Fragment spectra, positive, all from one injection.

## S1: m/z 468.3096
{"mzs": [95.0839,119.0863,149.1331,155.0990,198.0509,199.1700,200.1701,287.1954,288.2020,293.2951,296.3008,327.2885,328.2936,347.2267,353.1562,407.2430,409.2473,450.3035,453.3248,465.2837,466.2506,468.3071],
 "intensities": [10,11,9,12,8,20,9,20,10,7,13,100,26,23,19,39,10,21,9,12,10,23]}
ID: Level 3: LPE 17:0 | C22H46NO7P | [M+H]+. Retention 366 s.
Peak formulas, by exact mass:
- 468.3071 C22H47NO7P+ precursor
- 327.2885 C20H39O3+
- 199.1700 C12H23O2+
- 149.1331 C11H17+
- 119.0863 C9H11+

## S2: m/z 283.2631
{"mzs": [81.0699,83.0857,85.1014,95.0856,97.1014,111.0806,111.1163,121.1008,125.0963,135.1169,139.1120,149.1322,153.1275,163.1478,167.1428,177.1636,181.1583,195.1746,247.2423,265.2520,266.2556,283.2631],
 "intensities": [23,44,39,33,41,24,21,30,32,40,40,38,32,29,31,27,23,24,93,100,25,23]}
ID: Ion formula C18H35O2+; adduct and structure open. (p = 1.00). Retention 387 s.
Peak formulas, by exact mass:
- 283.2631 C18H35O2+ precursor
- 265.2520 C18H33O+
- 247.2423 C18H31+
- 195.1746 C13H23O+
- 181.1583 C12H21O+
- 167.1428 C11H19O+
- 153.1275 C10H17O+
- 149.1322 C11H17+
- 139.1120 C9H15O+
- 135.1169 C10H15+
- 125.0963 C8H13O+
- 121.1008 C9H13+
- 111.1163 C8H15+
- 111.0806 C7H11O+
- 97.1014 C7H13+
- 95.0856 C7H11+
- 85.1014 C6H13+
- 83.0857 C6H11+
- 81.0699 C6H9+

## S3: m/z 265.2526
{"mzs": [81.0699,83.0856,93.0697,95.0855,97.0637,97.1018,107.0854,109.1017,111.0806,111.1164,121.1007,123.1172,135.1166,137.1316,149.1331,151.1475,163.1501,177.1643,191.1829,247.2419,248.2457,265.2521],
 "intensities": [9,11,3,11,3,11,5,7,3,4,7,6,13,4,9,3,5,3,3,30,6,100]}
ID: Ion formula C18H33O+; adduct and structure open. (p = 1.00). Retention 387 s.
Peak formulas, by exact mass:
- 265.2521 C18H33O+ precursor
- 247.2419 C18H31+
- 177.1643 C13H21+
- 151.1475 C11H19+
- 149.1331 C11H17+
- 137.1316 C10H17+
- 135.1166 C10H15+
- 123.1172 C9H15+
- 121.1007 C9H13+
- 111.1164 C8H15+
- 111.0806 C7H11O+
- 109.1017 C8H13+
- 107.0854 C8H11+
- 97.1018 C7H13+
- 95.0855 C7H11+
- 93.0697 C7H9+
- 83.0856 C6H11+
- 81.0699 C6H9+

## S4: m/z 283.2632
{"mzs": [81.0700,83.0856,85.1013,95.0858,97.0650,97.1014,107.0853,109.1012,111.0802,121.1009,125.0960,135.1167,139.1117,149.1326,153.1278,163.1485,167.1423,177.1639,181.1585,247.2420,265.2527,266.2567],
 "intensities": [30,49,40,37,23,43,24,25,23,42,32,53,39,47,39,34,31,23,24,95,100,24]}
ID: Ion formula C18H35O2+; adduct and structure open. (p = 1.00). Retention 388 s.
Peak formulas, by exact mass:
- 265.2527 C18H33O+
- 247.2420 C18H31+
- 181.1585 C12H21O+
- 167.1423 C11H19O+
- 153.1278 C10H17O+
- 149.1326 C11H17+
- 139.1117 C9H15O+
- 135.1167 C10H15+
- 125.0960 C8H13O+
- 121.1009 C9H13+
- 111.0802 C7H11O+
- 109.1012 C8H13+
- 107.0853 C8H11+
- 97.1014 C7H13+
- 97.0650 C6H9O+
- 95.0858 C7H11+
- 85.1013 C6H13+
- 83.0856 C6H11+
- 81.0700 C6H9+

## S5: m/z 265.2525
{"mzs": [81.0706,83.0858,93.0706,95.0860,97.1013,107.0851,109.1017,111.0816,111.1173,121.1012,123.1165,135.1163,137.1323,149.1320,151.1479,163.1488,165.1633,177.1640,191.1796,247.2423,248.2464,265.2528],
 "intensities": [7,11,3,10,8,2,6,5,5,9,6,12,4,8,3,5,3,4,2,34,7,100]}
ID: Ion formula C18H33O+; adduct and structure open. (p = 1.00). Retention 388 s.
Peak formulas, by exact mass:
- 265.2528 C18H33O+ precursor
- 247.2423 C18H31+
- 191.1796 C14H23+
- 177.1640 C13H21+
- 165.1633 C12H21+
- 163.1488 C12H19+
- 151.1479 C11H19+
- 149.1320 C11H17+
- 137.1323 C10H17+
- 135.1163 C10H15+
- 123.1165 C9H15+
- 121.1012 C9H13+
- 111.1173 C8H15+
- 109.1017 C8H13+
- 107.0851 C8H11+
- 97.1013 C7H13+
- 95.0860 C7H11+
- 93.0706 C7H9+
- 83.0858 C6H11+
- 81.0706 C6H9+

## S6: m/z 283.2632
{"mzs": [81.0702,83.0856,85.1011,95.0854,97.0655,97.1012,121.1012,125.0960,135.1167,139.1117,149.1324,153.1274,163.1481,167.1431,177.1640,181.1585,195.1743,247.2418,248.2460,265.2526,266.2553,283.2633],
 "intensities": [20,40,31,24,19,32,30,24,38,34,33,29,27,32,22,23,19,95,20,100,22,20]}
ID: Ion formula C18H35O2+; adduct and structure open. (p = 1.00). Retention 389 s.
Peak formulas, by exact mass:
- 283.2633 C18H35O2+ precursor
- 265.2526 C18H33O+
- 247.2418 C18H31+
- 195.1743 C13H23O+
- 181.1585 C12H21O+
- 167.1431 C11H19O+
- 153.1274 C10H17O+
- 149.1324 C11H17+
- 139.1117 C9H15O+
- 135.1167 C10H15+
- 125.0960 C8H13O+
- 121.1012 C9H13+
- 97.1012 C7H13+
- 97.0655 C6H9O+
- 95.0854 C7H11+
- 85.1011 C6H13+
- 83.0856 C6H11+
- 81.0702 C6H9+

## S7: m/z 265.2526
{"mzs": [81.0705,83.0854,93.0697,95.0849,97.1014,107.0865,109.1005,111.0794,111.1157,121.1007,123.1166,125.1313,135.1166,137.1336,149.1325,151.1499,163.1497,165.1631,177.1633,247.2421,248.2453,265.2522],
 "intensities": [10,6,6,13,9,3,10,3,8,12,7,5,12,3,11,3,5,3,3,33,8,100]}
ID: Ion formula C18H33O+; adduct and structure open. (p = 1.00). Retention 389 s.
Peak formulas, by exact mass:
- 265.2522 C18H33O+ precursor
- 247.2421 C18H31+
- 177.1633 C13H21+
- 165.1631 C12H21+
- 149.1325 C11H17+
- 135.1166 C10H15+
- 123.1166 C9H15+
- 121.1007 C9H13+
- 109.1005 C8H13+
- 97.1014 C7H13+
- 95.0849 C7H11+
- 93.0697 C7H9+
- 83.0854 C6H11+
- 81.0705 C6H9+

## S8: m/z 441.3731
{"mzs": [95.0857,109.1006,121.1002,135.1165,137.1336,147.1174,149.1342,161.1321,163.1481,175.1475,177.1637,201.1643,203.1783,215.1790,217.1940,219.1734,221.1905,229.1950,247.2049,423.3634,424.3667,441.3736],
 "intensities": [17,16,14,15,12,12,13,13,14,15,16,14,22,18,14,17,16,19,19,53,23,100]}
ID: Ion formula C30H49O2+; adduct and structure open. (p = 1.00). Retention 396 s.
Peak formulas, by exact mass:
- 441.3736 C30H49O2+ precursor
- 423.3634 C30H47O+
- 247.2049 C17H27O+
- 229.1950 C17H25+
- 221.1905 C15H25O+
- 219.1734 C15H23O+
- 215.1790 C16H23+
- 201.1643 C15H21+
- 177.1637 C13H21+
- 175.1475 C13H19+
- 163.1481 C12H19+
- 161.1321 C12H17+
- 147.1174 C11H15+
- 135.1165 C10H15+
- 121.1002 C9H13+
- 109.1006 C8H13+
- 95.0857 C7H11+

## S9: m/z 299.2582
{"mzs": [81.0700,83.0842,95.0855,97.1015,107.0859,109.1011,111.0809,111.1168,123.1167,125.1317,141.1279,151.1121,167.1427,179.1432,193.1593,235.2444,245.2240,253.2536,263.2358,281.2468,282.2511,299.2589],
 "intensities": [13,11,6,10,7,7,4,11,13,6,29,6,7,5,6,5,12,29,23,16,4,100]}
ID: Ion formula C18H35O3+; adduct and structure open. (p = 1.00). Retention 396 s.
Peak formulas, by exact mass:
- 299.2589 C18H35O3+ precursor
- 281.2468 C18H33O2+
- 263.2358 C18H31O+
- 253.2536 C17H33O+
- 167.1427 C11H19O+
- 151.1121 C10H15O+
- 141.1279 C9H17O+
- 125.1317 C9H17+
- 123.1167 C9H15+
- 111.1168 C8H15+
- 111.0809 C7H11O+
- 109.1011 C8H13+
- 107.0859 C8H11+
- 97.1015 C7H13+
- 95.0855 C7H11+
- 81.0700 C6H9+

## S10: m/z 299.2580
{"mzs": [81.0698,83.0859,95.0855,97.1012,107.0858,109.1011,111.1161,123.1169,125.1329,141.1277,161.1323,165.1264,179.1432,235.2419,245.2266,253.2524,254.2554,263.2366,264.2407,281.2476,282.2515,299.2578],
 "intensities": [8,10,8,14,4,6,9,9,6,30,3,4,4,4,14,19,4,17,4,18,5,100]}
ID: Ion formula C18H35O3+; adduct and structure open. (p = 1.00). Retention 397 s.
Peak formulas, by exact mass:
- 299.2578 C18H35O3+ precursor
- 281.2476 C18H33O2+
- 263.2366 C18H31O+
- 253.2524 C17H33O+
- 245.2266 C18H29+
- 235.2419 C17H31+
- 161.1323 C12H17+
- 141.1277 C9H17O+
- 125.1329 C9H17+
- 123.1169 C9H15+
- 111.1161 C8H15+
- 109.1011 C8H13+
- 107.0858 C8H11+
- 97.1012 C7H13+
- 95.0855 C7H11+
- 83.0859 C6H11+
- 81.0698 C6H9+

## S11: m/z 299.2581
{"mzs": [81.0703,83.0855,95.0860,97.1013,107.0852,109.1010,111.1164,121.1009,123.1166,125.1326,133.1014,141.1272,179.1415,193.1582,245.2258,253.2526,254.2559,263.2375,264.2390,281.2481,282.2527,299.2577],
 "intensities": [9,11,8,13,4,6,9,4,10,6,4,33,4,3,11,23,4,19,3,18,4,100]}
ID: Ion formula C18H35O3+; adduct and structure open. (p = 1.00). Retention 398 s.
Peak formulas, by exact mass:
- 299.2577 C18H35O3+ precursor
- 281.2481 C18H33O2+
- 263.2375 C18H31O+
- 253.2526 C17H33O+
- 245.2258 C18H29+
- 141.1272 C9H17O+
- 133.1014 C10H13+
- 125.1326 C9H17+
- 123.1166 C9H15+
- 121.1009 C9H13+
- 111.1164 C8H15+
- 109.1010 C8H13+
- 107.0852 C8H11+
- 97.1013 C7H13+
- 95.0860 C7H11+
- 83.0855 C6H11+
- 81.0703 C6H9+

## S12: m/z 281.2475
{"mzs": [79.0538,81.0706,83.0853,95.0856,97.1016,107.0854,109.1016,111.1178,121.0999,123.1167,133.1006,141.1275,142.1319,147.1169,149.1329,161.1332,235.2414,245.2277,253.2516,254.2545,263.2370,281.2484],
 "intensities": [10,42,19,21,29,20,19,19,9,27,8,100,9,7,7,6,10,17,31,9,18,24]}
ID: Ion formula C18H33O2+; adduct and structure open. (p = 1.00). Retention 398 s.
Peak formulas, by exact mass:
- 281.2484 C18H33O2+ precursor
- 263.2370 C18H31O+
- 253.2516 C17H33O+
- 235.2414 C17H31+
- 149.1329 C11H17+
- 147.1169 C11H15+
- 141.1275 C9H17O+
- 133.1006 C10H13+
- 123.1167 C9H15+
- 111.1178 C8H15+
- 109.1016 C8H13+
- 107.0854 C8H11+
- 97.1016 C7H13+
- 95.0856 C7H11+
- 83.0853 C6H11+
- 81.0706 C6H9+
- 79.0538 C6H7+

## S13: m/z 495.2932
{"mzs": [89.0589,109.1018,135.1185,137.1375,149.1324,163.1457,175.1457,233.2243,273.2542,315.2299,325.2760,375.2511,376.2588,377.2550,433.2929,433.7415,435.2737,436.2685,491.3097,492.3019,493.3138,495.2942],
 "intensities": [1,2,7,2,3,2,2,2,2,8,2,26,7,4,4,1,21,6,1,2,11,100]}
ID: Likely formula C25H44O8 ([M+Na]+, ion C25H44NaO8+). Likely class: Carboxylic acids and derivatives. (p = 0.93). Retention 402 s.
Peak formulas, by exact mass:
- 495.2942 C25H44NaO8+ precursor
- 435.2737 C25H39O6+
- 433.2929 C24H42NaO5+
- 375.2511 C21H36NaO4+
- 315.2299 C19H32NaO2+
- 149.1324 C11H17+
- 109.1018 C8H13+
- 89.0589 C4H9O2+

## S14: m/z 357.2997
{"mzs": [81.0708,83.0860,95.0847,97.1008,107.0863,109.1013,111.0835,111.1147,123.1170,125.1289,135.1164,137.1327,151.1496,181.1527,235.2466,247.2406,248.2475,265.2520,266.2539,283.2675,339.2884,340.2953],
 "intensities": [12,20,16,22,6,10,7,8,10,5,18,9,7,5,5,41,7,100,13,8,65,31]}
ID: Likely formula C21H40O4 ([M+H]+, ion C21H41O4+). (p = 0.97). Retention 433 s.
Peak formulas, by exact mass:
- 339.2884 C21H39O3+
- 265.2520 C18H33O+
- 137.1327 C10H17+
- 135.1164 C10H15+
- 123.1170 C9H15+
- 109.1013 C8H13+
- 107.0863 C8H11+
- 97.1008 C7H13+
- 95.0847 C7H11+
- 83.0860 C6H11+
- 81.0708 C6H9+

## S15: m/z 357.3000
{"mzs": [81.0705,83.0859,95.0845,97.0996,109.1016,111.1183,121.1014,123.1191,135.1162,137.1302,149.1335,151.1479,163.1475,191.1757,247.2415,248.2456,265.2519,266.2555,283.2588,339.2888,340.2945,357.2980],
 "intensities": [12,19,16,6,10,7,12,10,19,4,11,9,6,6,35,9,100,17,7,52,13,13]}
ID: Lipid MG 18:1 (C21H40O4, [M+H]+), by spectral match. Retention 438 s.
Peak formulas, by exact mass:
- 357.2980 C21H41O4+ precursor
- 339.2888 C21H39O3+
- 265.2519 C18H33O+
- 247.2415 C18H31+
- 163.1475 C12H19+
- 151.1479 C11H19+
- 135.1162 C10H15+
- 121.1014 C9H13+
- 109.1016 C8H13+
- 95.0845 C7H11+
- 83.0859 C6H11+
- 81.0705 C6H9+

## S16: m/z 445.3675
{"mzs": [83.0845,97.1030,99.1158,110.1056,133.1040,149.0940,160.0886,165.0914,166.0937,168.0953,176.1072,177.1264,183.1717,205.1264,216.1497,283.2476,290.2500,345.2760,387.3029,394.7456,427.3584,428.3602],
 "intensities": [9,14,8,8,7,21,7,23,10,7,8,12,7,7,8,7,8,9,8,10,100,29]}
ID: Ion formula C29H49O3+; adduct and structure open. (p = 0.95). Retention 447 s.
Peak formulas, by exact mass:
- 427.3584 C29H47O2+
- 177.1264 C12H17O+
- 165.0914 C10H13O2+

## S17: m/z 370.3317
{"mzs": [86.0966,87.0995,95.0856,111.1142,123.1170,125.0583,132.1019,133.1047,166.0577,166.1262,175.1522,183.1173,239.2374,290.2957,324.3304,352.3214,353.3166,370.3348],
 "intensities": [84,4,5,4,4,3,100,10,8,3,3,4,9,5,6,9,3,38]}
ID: Likely formula C22H43NO3 ([M+H]+, ion C22H44NO3+). (p = 0.98). Retention 451 s.
Ranked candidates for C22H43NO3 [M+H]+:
- 0.40 Leu-C16:0, CCCCCCCCCCCCCCCC(=O)NC(CC(C)C)C(=O)O
- 0.15 N-Palmitoyl isoleucine, CCCCCCCCCCCCCCCC(=O)NC(C(=O)O)C(C)CC
- 0.45 something else
Peak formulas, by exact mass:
- 370.3348 C22H44NO3+ precursor
- 352.3214 C22H42NO2+
- 239.2374 C16H31O+
- 132.1019 C6H14NO2+
- 123.1170 C9H15+
- 95.0856 C7H11+
- 86.0966 C5H12N+

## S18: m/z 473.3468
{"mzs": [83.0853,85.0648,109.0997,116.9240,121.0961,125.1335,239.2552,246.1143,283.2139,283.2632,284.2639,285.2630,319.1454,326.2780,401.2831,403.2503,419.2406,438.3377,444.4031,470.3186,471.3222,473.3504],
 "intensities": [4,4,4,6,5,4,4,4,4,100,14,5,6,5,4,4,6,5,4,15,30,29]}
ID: Ion formula C26H49O7+; adduct and structure open. This ion alone may not settle the call. (p = 0.90). Retention 452 s.
Peak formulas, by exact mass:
- 473.3504 C26H49O7+ precursor
- 283.2632 C18H35O2+

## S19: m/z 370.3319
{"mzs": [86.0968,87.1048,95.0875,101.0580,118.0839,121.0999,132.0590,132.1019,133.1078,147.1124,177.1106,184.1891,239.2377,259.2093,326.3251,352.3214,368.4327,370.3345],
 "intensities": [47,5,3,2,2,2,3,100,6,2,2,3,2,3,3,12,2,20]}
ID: Likely formula C22H43NO3 ([M+H]+, ion C22H44NO3+). (p = 0.97). Retention 453 s.
Ranked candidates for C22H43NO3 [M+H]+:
- 0.39 Leu-C16:0, CCCCCCCCCCCCCCCC(=O)NC(CC(C)C)C(=O)O
- 0.15 N-Palmitoyl isoleucine, CCCCCCCCCCCCCCCC(=O)NC(C(=O)O)C(C)CC
- 0.46 something else
Peak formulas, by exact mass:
- 370.3345 C22H44NO3+ precursor
- 352.3214 C22H42NO2+
- 132.1019 C6H14NO2+
- 86.0968 C5H12N+

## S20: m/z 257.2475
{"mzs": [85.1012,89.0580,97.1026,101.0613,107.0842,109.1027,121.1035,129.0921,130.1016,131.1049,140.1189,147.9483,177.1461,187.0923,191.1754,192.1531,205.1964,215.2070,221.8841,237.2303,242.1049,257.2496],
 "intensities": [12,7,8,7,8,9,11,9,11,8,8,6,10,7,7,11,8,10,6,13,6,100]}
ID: No annotation. Retention 457 s.

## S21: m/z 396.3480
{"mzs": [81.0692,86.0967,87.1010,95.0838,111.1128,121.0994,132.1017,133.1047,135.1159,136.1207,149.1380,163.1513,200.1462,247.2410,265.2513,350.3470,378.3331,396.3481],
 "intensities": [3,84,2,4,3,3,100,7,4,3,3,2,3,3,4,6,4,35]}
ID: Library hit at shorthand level: FA 18:1 amide of leucine | C24H45NO3 | [M+H]+. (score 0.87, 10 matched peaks). Retention 458 s.
Peak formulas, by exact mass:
- 396.3481 C24H46NO3+ precursor
- 247.2410 C18H31+
- 135.1159 C10H15+
- 132.1017 C6H14NO2+
- 86.0967 C5H12N+
- 81.0692 C6H9+

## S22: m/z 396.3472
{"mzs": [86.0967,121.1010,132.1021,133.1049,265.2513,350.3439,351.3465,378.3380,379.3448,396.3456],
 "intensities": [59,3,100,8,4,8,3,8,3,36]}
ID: FA 18:1 amide of leucine, C24H45NO3, [M+H]+ (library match). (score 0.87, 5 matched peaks). Retention 459 s.
Peak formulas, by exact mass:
- 396.3456 C24H46NO3+ precursor
- 378.3380 C24H44NO2+
- 132.1021 C6H14NO2+
- 86.0967 C5H12N+

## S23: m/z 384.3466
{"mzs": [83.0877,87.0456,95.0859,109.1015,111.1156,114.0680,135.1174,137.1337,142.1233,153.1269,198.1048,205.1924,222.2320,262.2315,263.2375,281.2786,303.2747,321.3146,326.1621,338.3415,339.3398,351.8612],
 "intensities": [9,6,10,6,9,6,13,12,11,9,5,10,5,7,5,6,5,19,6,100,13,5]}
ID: Ion formula C23H46NO3+; adduct and structure open. (p = 0.97). Retention 461 s.
Peak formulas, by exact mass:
- 338.3415 C22H44NO+
- 321.3146 C22H41O+
- 153.1269 C10H17O+
- 142.1233 C8H16NO+
- 135.1174 C10H15+
- 109.1015 C8H13+
- 95.0859 C7H11+

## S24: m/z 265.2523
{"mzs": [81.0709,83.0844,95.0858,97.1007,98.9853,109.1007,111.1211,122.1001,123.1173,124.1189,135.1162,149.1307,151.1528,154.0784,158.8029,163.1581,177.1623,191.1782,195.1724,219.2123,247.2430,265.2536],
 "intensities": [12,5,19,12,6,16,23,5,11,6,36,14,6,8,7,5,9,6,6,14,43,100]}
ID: Ion formula C18H33O+; adduct and structure open. (p = 1.00). Retention 463 s.
Peak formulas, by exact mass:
- 265.2536 C18H33O+ precursor
- 247.2430 C18H31+
- 135.1162 C10H15+
- 123.1173 C9H15+
- 109.1007 C8H13+
- 97.1007 C7H13+
- 95.0858 C7H11+

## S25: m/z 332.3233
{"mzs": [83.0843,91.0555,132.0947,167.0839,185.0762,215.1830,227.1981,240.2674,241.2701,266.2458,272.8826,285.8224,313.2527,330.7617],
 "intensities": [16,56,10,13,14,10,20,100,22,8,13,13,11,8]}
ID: Unassigned. Retention 467 s.

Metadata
Source: Homo sapiens
Acquired on: maXis impact HD
Study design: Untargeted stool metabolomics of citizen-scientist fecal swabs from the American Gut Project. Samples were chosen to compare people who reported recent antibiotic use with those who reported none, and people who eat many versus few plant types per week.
Material: stool (fecal swab)
Extract: 90% ethanol-water
Method: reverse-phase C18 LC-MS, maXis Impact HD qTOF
Project: American Gut Phase 1 - Metabolomics
